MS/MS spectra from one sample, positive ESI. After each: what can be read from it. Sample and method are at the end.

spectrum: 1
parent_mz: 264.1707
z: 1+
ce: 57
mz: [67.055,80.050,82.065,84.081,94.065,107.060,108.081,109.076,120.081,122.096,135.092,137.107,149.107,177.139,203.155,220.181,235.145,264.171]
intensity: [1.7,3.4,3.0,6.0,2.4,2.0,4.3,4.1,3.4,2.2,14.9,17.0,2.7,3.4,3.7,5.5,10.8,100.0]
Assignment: Ion C14H22N3O2+, likely [M+H]+ of C14H21N3O2; structure open. Retention 2.0 min.
Peak assignments: 67.055: C5H7+ | 80.050: C5H6N+ | 82.065: C5H8N+ | 84.081: C5H10N+ | 94.065: C6H8N+ | 107.060: C6H7N2+ | 108.081: C7H10N+ | 109.076: C6H9N2+ | 120.081: C8H10N+ | 122.096: C8H12N+ | 135.092: C8H11N2+ | 137.107: C8H13N2+ | 149.107: C9H13N2+ | 177.139: C11H17N2+ loss of C3H5NO2 | 203.155: C13H19N2+ loss of CH3NO2 | 220.181: C13H22N3+ loss of CO2 | 235.145: C13H19N2O2+ loss of CH3N | 264.171: C14H22N3O2+ precursor

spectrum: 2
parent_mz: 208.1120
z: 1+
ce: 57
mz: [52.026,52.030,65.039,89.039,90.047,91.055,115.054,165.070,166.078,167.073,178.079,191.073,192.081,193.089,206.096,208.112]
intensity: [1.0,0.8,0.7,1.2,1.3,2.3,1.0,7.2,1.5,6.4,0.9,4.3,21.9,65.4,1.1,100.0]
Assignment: Ion C15H14N+; neutral C15H13N, RDBE 10; structure open. Retention 0.8 min.
Peak assignments: 165.070: C13H9+ loss of C2H5N | 192.081: C14H10N+ loss of CH4 | 193.089: C14H11N+• | 208.112: C15H14N+ precursor

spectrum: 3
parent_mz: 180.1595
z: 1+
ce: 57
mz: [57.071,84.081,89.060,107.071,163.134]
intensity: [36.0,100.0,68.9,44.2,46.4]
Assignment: The ion is C8H22NO3+. Retention 3.1 min.
Peak assignments: 57.071: C4H9+ | 84.081: C5H10N+ loss of C3H12O3 | 89.060: C4H9O2+ loss of C4H13NO | 107.071: C4H11O3+ loss of C4H11N | 163.134: C8H19O3+ loss of NH3

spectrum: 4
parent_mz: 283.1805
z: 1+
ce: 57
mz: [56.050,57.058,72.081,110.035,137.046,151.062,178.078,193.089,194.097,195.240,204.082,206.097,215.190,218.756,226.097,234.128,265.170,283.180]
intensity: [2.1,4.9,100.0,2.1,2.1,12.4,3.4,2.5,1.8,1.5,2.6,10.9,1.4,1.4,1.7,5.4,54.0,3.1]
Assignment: Formula only (level 4): C18H22N2O, [M+H]+. Retention 1.4 min.
Peak assignments: 72.081: C4H10N+ | 206.097: C15H12N+ loss of C3H11NO | 234.128: C17H16N+ loss of CH7NO | 265.170: C18H21N2+ loss of H2O | 283.180: C18H23N2O+ precursor

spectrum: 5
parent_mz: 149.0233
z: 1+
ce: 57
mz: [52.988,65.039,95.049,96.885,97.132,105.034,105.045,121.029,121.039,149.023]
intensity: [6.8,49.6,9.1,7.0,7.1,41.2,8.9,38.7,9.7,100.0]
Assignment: The ion is C8H5O3+. Possibly formed in the source. Retention 3.6 min.
Peak assignments: 65.039: C5H5+ loss of C3O3 | 105.034: C7H5O+ loss of CO2 | 121.029: C7H5O2+ loss of CO | 149.023: C8H5O3+ precursor

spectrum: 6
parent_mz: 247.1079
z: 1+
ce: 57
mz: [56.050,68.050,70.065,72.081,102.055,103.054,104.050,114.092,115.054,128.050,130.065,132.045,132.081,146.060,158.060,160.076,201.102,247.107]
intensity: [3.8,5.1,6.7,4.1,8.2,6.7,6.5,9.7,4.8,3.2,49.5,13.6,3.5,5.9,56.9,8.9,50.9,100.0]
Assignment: Ion C13H15N2O3+, likely [M+H]+ of C13H14N2O3; structure open. Likely class: Carboxylic acids and derivatives. Retention 2.3 min.
Possible structures for C13H14N2O3 [M+H]+ (probability): 10% CC1NC(C(=O)O)CC12C(=O)Nc1ccccc12 (in silico) | 3% CC1NC(C)C2(OC1=O)C(=O)Nc1ccccc12 (in silico) | 87% something else
Peak assignments: 56.050: C3H6N+ | 68.050: C4H6N+ | 70.065: C4H8N+ | 72.081: C4H10N+ | 102.055: C4H8NO2+ | 103.054: C8H7+ | 104.050: C7H6N+ | 115.054: C9H7+ | 128.050: C9H6N+ | 130.065: C9H8N+ | 132.045: C8H6NO+ | 132.081: C9H10N+ | 146.060: C9H8NO+ | 158.060: C10H8NO+ loss of C3H7NO2 | 160.076: C10H10NO+ loss of C3H5NO2 | 201.102: C12H13N2O+ loss of CH2O2 | 247.107: C13H15N2O3+ precursor

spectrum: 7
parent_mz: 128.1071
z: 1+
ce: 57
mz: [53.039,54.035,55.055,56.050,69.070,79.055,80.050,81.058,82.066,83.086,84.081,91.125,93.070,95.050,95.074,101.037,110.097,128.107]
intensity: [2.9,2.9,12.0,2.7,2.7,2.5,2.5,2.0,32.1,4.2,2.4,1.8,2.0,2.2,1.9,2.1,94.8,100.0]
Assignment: Ion C7H14NO+, likely [M+H]+ of C7H13NO; structure open. Retention 1.7 min.
Peak assignments: 55.055: C4H7+ loss of C3H7NO | 82.066: C5H8N+ loss of C2H6O | 83.086: C6H11+ loss of CH3NO | 110.097: C7H12N+ loss of H2O | 128.107: C7H14NO+ precursor

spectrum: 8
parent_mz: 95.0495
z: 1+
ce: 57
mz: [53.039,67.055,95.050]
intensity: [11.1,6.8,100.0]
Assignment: The ion is C6H7O+. Possibly formed in the source. Retention 3.3 min.
Peak assignments: 53.039: C4H5+ loss of C2H2O | 67.055: C5H7+ loss of CO | 95.050: C6H7O+ precursor

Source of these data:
Mass spectrometer: Thermo Q Exactive HF hybrid Orbitrap
Medium: Brain Heart Infusion
Material: bacterial growth medium
Run type: medium control
Dose: 20 µM
Treatment: Desipraminehydrochloride
This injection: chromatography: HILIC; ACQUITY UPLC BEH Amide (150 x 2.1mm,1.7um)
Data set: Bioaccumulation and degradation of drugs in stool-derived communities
